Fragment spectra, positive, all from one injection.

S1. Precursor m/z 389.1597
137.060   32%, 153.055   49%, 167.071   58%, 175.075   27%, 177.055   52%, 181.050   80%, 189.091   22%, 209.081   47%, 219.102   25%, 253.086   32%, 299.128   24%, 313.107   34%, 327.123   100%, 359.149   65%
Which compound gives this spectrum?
The ion is C21H25O7+. Elutes at 4.3 min.
Assigned peaks: 137.060 C8H9O2+; 153.055 C8H9O3+; 167.071 C9H11O3+; 175.075 C11H11O2+; 177.055 C10H9O3+; 181.050 C9H9O4+; 189.091 C12H13O2+; 209.081 C11H13O4+; 219.102 C13H15O3+; 253.086 C16H13O3+; 299.128 C18H19O4+; 313.107 C18H17O5+; 327.123 C19H19O5+; 359.149 C20H23O6+

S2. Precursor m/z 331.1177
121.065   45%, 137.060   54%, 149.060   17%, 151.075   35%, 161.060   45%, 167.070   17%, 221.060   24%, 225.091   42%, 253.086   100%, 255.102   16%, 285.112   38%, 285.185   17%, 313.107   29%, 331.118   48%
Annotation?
Likely formula C18H18O6 ([M+H]+, ion C18H19O6+). Elutes at 4.2 min.
Assigned peaks: 121.065 C8H9O+; 137.060 C8H9O2+; 149.060 C9H9O2+; 151.075 C9H11O2+; 161.060 C10H9O2+; 167.070 C9H11O3+; 221.060 C15H9O2+; 225.091 C15H13O2+; 253.086 C16H13O3+; 255.102 C16H15O3+; 285.112 C17H17O4+; 313.107 C18H17O5+; 331.118 precursor

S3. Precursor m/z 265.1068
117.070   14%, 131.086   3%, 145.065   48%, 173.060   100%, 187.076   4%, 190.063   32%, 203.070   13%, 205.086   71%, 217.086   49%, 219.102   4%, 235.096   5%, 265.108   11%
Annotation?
The ion is C14H17O5+. Elutes at 4.3 min.
Assigned peaks: 117.070 C9H9+; 145.065 C10H9O+; 173.060 C11H9O2+; 190.063 C11H10O3+•; 203.070 C12H11O3+; 205.086 C12H13O3+; 217.086 C13H13O3+; 235.096 C13H15O4+; 265.108 precursor

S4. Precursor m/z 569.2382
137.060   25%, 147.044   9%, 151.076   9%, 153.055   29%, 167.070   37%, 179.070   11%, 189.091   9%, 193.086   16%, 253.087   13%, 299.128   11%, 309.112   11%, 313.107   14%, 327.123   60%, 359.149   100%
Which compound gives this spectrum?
The ion is C31H37O10+. Elutes at 4.3 min.
Assigned peaks: 137.060 C8H9O2+; 147.044 C9H7O2+; 151.076 C9H11O2+; 153.055 C8H9O3+; 167.070 C9H11O3+; 179.070 C10H11O3+; 189.091 C12H13O2+; 193.086 C11H13O3+; 253.087 C16H13O3+; 299.128 C18H19O4+; 309.112 C19H17O4+; 313.107 C18H17O5+; 327.123 C19H19O5+; 359.149 C20H23O6+

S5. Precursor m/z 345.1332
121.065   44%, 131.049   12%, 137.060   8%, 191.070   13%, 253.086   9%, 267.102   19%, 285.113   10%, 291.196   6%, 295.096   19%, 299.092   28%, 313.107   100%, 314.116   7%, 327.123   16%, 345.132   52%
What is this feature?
Likely formula C19H20O6 ([M+H]+, ion C19H21O6+). Elutes at 4.3 min.
Assigned peaks: 121.065 C8H9O+; 131.049 C9H7O+; 137.060 C8H9O2+; 191.070 C11H11O3+; 253.086 C16H13O3+; 267.102 C17H15O3+; 285.113 C17H17O4+; 295.096 C18H15O4+; 299.092 C17H15O5+; 313.107 C18H17O5+; 327.123 C19H19O5+; 345.132 precursor

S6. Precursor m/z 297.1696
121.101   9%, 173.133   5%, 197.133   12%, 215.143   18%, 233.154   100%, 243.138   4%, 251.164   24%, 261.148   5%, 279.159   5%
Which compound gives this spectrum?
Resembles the [M+H]+ spectrum of 8-hydroxy-4-(propan-2-ylidene)-10-oxatricyclo[7.2.1.01,5]dodecane-8-carboxylic acid (CC(C)=C1CCC23COC(C2)C(O)(C(=O)O)CCC13, m/z 267.1591); the precursor differs by +CH2O. So [M+H]+ of C16H24O5. The formula is firmer than the structure. Elutes at 4.2 min.
Assigned peaks: 173.133 C13H17+; 215.143 C15H19O+; 233.154 C15H21O2+; 243.138 C16H19O2+; 251.164 C15H23O3+; 261.148 C16H21O3+; 279.159 C16H23O4+

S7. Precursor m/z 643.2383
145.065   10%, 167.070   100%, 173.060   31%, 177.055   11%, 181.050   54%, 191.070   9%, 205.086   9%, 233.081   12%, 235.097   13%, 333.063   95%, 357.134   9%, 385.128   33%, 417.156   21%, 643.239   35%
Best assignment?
The ion is C33H39O13+. Class: Furanoid lignans. Elutes at 4.1 min.
Assigned peaks: 145.065 C10H9O+; 167.070 C9H11O3+; 173.060 C11H9O2+; 177.055 C10H9O3+; 181.050 C9H9O4+; 191.070 C11H11O3+; 205.086 C12H13O3+; 233.081 C13H13O4+; 235.097 C13H15O4+; 357.134 C20H21O6+; 385.128 C21H21O7+; 417.156 C22H25O8+; 643.239 precursor

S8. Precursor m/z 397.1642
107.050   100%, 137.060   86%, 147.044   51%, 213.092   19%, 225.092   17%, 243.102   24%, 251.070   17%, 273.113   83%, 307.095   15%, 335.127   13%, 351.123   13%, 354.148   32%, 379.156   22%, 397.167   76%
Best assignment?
The ion is C23H25O6+. Elutes at 4.1 min.
Assigned peaks: 107.050 C7H7O+; 137.060 C8H9O2+; 147.044 C9H7O2+; 213.092 C14H13O2+; 225.092 C15H13O2+; 243.102 C15H15O3+; 251.070 C16H11O3+; 273.113 C16H17O4+; 351.123 C21H19O5+; 354.148 C21H22O5+•; 379.156 C23H23O5+; 397.167 precursor

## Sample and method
Source: Mus musculus
Acquired on: Q Exactive
Sample: method: C18 reverse phase, ESI positive, Q Exactive, microflow; extract: methanol-water (4:1); material: feces
Dataset: 09182020 Mouse diet study microflow
Tags: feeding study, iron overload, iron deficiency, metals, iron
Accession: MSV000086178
